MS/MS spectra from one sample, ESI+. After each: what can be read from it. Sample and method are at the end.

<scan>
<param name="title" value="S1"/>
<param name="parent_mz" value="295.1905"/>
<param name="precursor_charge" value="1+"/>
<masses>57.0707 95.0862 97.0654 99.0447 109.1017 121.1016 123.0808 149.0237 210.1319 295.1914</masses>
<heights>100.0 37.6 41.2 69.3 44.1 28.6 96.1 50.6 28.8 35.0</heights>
<label>"C4H9+" "C7H11+" "C6H9O+" "C5H7O2+" "C8H13+" "C9H13+" "C8H11O+" "C8H5O3+" "" "C17H27O4+ (precursor)"</label>
</scan>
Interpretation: Likely formula C17H26O4 ([M+H]+, ion C17H27O4+). Retention time: 21.8 min.

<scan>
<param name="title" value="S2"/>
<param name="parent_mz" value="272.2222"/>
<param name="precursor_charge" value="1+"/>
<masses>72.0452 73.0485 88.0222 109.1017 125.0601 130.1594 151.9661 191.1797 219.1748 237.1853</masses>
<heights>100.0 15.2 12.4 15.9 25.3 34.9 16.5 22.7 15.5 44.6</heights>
<label>"" "" "" "C8H13+" "C7H9O2+" "" "" "C14H23+" "C15H23O+" "C15H25O2+"</label>
</scan>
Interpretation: Ion formula C15H30NO3+; adduct and structure open. Retention time: 21.8 min.

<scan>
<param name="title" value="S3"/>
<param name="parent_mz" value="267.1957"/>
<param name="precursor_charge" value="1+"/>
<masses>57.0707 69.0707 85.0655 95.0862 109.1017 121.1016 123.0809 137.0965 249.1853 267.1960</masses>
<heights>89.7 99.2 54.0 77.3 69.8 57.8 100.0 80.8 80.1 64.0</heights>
<label>"C4H9+" "C5H9+" "C5H9O+" "C7H11+" "C8H13+" "C9H13+" "C8H11O+" "C9H13O+" "C16H25O2+" "C16H27O3+ (precursor)"</label>
</scan>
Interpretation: Ion formula C16H27O3+; adduct and structure open. Retention time: 21.8 min.

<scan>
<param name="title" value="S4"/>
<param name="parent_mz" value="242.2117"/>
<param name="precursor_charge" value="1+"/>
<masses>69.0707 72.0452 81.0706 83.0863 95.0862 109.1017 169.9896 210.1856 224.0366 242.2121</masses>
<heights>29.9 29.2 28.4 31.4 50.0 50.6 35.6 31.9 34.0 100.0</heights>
<label>"C5H9+" "" "C6H9+" "C6H11+" "C7H11+" "C8H13+" "" "C13H24NO+" "" "C14H28NO2+ (precursor)"</label>
</scan>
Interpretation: Ion formula C14H28NO2+; adduct and structure open. Retention time: 21.9 min.

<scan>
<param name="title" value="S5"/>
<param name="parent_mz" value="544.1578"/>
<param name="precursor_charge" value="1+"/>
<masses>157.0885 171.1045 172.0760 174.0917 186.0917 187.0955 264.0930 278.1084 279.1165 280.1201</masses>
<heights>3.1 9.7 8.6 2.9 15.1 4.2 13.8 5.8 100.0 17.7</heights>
<label>"" "" "" "" "" "" "C13H13FN2O3+•" "" "C14H16FN2O3+" ""</label>
</scan>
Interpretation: Formula only (level 4): C23H22FN7O8, [M+H]+. Retention time: 22.1 min.

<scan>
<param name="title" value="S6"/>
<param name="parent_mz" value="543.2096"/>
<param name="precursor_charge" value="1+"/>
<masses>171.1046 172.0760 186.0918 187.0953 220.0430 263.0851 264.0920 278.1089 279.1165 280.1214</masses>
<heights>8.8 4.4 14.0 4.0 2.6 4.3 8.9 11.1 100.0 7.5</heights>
<label>"" "" "" "" "" "C13H12FN2O3+" "C8H12F2N5O3+" "C12H12F2N6+•" "C14H16FN2O3+" ""</label>
</scan>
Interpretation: Best formula C25H25F3N8O3 as [M+H]+; not identified further. Retention time: 22.1 min.

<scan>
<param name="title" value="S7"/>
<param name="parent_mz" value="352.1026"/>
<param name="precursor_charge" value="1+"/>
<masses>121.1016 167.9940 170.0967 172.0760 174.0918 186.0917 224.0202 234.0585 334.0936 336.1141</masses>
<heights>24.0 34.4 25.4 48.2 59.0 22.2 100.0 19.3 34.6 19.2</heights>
<label>"C9H13+" "" "" "C11H10NO+" "" "C12H12NO+" "C9H6NO6+" "" "C16H16NO7+" ""</label>
</scan>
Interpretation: Level 4: C16H17NO8 | [M+H]+. Retention time: 22.4 min.

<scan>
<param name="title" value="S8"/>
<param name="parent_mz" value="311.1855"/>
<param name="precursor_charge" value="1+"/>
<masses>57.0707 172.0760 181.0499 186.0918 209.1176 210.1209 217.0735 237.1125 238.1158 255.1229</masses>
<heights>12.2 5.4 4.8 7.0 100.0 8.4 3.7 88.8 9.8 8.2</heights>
<label>"C4H9+" "" "C9H9O4+" "" "C12H17O3+" "" "" "C13H17O4+" "" "C13H19O5+"</label>
</scan>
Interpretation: Tentative composition C17H27O5+. Retention time: 22.4 min.

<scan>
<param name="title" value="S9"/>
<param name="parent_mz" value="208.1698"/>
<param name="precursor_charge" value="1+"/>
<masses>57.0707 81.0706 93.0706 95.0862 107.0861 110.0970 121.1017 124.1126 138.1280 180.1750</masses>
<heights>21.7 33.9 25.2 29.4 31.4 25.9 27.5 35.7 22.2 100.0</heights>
<label>"C4H9+" "C6H9+" "C7H9+" "C7H11+" "C8H11+" "C7H12N+" "C9H13+" "C8H14N+" "C9H16N+" "C12H22N+"</label>
</scan>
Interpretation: Ion formula C13H22NO+; adduct and structure open. Retention time: 22.7 min.

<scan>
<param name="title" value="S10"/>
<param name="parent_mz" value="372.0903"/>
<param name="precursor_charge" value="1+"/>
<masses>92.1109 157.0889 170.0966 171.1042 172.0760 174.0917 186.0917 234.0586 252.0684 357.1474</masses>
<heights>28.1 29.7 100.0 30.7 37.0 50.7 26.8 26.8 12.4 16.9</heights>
<label>"" "C11H11N+•" "" "" "C11H10NO+" "" "C12H12NO+" "C12H12NO2S+" "" ""</label>
</scan>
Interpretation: Likely formula C19H17NO5S ([M+H]+, ion C19H18NO5S+). Likely class: Naphthalenes. Retention time: 22.8 min.

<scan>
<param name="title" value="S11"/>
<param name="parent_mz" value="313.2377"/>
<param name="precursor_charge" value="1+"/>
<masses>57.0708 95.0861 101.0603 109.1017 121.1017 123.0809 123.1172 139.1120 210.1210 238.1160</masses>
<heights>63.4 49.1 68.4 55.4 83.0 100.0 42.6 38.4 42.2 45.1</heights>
<label>"C4H9+" "C7H11+" "C5H9O2+" "C8H13+" "C9H13+" "C8H11O+" "C9H15+" "C9H15O+" "" ""</label>
</scan>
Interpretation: Ion formula C18H33O4+; adduct and structure open. Retention time: 22.8 min.

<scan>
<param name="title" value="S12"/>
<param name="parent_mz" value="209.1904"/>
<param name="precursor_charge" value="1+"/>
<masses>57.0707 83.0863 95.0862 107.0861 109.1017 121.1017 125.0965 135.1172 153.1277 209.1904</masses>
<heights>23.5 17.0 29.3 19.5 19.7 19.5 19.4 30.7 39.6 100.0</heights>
<label>"C4H9+" "C6H11+" "C7H11+" "C8H11+" "C8H13+" "C9H13+" "C8H13O+" "C10H15+" "C10H17O+" "C14H25O+ (precursor)"</label>
</scan>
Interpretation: Ion formula C14H25O+; adduct and structure open. Retention time: 22.8 min.

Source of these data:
Source given for the study: environmental samples
Method: amino acid targeted analysis
Material: fracking fluid
Project: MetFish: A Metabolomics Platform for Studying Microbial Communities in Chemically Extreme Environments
